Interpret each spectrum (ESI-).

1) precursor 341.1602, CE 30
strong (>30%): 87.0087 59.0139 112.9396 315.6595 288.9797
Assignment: The ion is C17H25O7-. Estimated probability 0.95. It comes off at 326 s.
Peak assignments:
  87.0087 C3H3O3-
  59.0139 C2H3O2-

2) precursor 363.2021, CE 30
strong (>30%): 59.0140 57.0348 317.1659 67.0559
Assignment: The ion is C17H31O8-. Estimated probability 0.97. It comes off at 326 s.
Peak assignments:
  67.0559 C5H7-
  59.0140 C2H3O2-
  57.0348 C3H5O-

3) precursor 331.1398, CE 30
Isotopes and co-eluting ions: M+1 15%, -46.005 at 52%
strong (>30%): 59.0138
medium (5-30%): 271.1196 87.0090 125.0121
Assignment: The ion is C15H23O8-. Estimated probability 0.99. It comes off at 327 s.
Peak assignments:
  271.1196 C13H19O6- (C2H4O2 lost)
  87.0090 C3H3O3-
  59.0138 C2H3O2-

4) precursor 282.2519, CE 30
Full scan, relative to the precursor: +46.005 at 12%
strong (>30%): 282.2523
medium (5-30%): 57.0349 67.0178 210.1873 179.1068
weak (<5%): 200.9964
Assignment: No confident match or formula. It comes off at 327 s.

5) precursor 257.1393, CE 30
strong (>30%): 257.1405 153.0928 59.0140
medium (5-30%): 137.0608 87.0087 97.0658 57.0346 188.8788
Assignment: The ion is C13H21O5-. Estimated probability 1.00. It comes off at 327 s.
Peak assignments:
  257.1405 C13H21O5- (precursor)
  153.0928 C9H13O2-
  137.0608 C8H9O2-
  97.0658 C6H9O-
  87.0087 C3H3O3-
  59.0140 C2H3O2-
  57.0346 C3H5O-

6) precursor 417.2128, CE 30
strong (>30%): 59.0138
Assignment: The ion is C20H33O9-. Estimated probability 0.97. It comes off at 327 s.
Peak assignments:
  59.0138 C2H3O2-

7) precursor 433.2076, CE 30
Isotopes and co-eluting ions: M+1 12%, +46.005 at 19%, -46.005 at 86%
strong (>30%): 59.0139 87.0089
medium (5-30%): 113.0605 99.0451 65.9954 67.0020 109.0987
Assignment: The ion is C20H33O10-. Estimated probability 0.98. It comes off at 327 s.
Peak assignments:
  113.0605 C6H9O2-
  99.0451 C5H7O2-
  87.0089 C3H3O3-
  59.0139 C2H3O2-

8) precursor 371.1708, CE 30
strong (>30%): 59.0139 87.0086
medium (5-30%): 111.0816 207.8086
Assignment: The ion is C18H27O8-. Estimated probability 0.97. It comes off at 327 s.
Peak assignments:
  111.0816 C7H11O-
  87.0086 C3H3O3-
  59.0139 C2H3O2-

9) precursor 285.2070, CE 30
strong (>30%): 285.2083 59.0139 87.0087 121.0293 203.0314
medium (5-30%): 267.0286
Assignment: The ion is C16H29O4-. Estimated probability 0.96. It comes off at 327 s.
Peak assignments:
  285.2083 C16H29O4- (precursor)
  121.0293 C7H5O2-
  87.0087 C3H3O3-
  59.0139 C2H3O2-

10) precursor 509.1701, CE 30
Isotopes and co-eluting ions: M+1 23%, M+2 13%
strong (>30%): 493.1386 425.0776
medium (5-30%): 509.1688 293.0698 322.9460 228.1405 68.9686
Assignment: Unknown. It comes off at 327 s.

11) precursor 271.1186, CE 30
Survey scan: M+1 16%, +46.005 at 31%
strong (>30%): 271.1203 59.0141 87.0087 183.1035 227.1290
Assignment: The ion is C13H19O6-. Estimated probability 0.99. It comes off at 328 s.
Peak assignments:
  271.1203 C13H19O6- (precursor)
  227.1290 C12H19O4- (CO2 lost)
  183.1035 C10H15O3- (C3H4O3 lost)
  87.0087 C3H3O3-
  59.0141 C2H3O2-

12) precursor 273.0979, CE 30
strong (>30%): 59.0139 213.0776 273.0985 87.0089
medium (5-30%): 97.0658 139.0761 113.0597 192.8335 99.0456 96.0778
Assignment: The ion is C12H17O7-. Estimated probability 0.99. It comes off at 328 s.
Peak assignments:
  273.0985 C12H17O7- (precursor)
  213.0776 C10H13O5- (C2H4O2 lost)
  139.0761 C8H11O2-
  99.0456 C5H7O2-
  97.0658 C6H9O-
  87.0089 C3H3O3-
  59.0139 C2H3O2-

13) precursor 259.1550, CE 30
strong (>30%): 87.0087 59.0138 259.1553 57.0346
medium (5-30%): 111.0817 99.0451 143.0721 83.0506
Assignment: The ion is C13H23O5-. Estimated probability 1.00. It comes off at 328 s.
Peak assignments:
  259.1553 C13H23O5- (precursor)
  143.0721 C7H11O3-
  111.0817 C7H11O-
  99.0451 C5H7O2-
  87.0087 C3H3O3-
  83.0506 C5H7O-
  59.0138 C2H3O2-
  57.0346 C3H5O-

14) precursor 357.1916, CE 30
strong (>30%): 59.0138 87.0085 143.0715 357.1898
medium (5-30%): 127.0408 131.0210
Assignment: The ion is C18H29O7-. Estimated probability 0.98. It comes off at 328 s.
Peak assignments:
  357.1898 C18H29O7- (precursor)
  143.0715 C7H11O3-
  127.0408 C6H7O3-
  87.0085 C3H3O3-
  59.0138 C2H3O2-

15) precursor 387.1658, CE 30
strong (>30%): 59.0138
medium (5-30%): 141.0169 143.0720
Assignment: The ion is C18H27O9-. Estimated probability 0.91. It comes off at 328 s.
Peak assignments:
  143.0720 C7H11O3-
  59.0138 C2H3O2-

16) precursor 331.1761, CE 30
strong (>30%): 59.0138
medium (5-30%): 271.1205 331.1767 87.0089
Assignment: The ion is C16H27O7-. Estimated probability 0.98. It comes off at 328 s.
Peak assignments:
  331.1767 C16H27O7- (precursor)
  87.0089 C3H3O3-
  59.0138 C2H3O2-

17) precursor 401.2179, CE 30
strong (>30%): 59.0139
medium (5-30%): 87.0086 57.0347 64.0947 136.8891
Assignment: The ion is C20H33O8-. Estimated probability 0.95. It comes off at 329 s.
Peak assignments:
  87.0086 C3H3O3-
  59.0139 C2H3O2-
  57.0347 C3H5O-

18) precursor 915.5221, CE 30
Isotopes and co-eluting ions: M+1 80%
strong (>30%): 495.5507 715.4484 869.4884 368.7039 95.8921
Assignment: Not annotated. It comes off at 329 s.

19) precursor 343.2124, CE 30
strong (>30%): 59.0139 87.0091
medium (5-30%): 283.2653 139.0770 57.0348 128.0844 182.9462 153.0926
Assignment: The ion is C18H31O6-. Estimated probability 0.98. It comes off at 329 s.
Peak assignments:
  153.0926 C9H13O2-
  139.0770 C8H11O2-
  87.0091 C3H3O3-
  59.0139 C2H3O2-
  57.0348 C3H5O-

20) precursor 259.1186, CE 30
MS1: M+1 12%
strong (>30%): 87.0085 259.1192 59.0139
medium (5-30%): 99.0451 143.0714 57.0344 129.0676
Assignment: The ion is C12H19O6-. Estimated probability 1.00. It comes off at 329 s.
Peak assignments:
  259.1192 C12H19O6- (precursor)
  143.0714 C7H11O3-
  99.0451 C5H7O2-
  87.0085 C3H3O3-
  59.0139 C2H3O2-
  57.0344 C3H5O-

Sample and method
Species: Caenorhabditis elegans
Mass spectrometer: Thermo Orbitrap ID-X Tribrid
Preparation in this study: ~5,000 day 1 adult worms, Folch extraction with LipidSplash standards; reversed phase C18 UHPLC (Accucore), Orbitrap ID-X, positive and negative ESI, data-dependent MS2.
Material: whole worms (day 1 adults)
Medium: NGM plates with OP50, 51 mM NaCl
Genotype: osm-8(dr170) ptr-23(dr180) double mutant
Method: negative mode lipidomics, C18
Time: day 1 adult
Project: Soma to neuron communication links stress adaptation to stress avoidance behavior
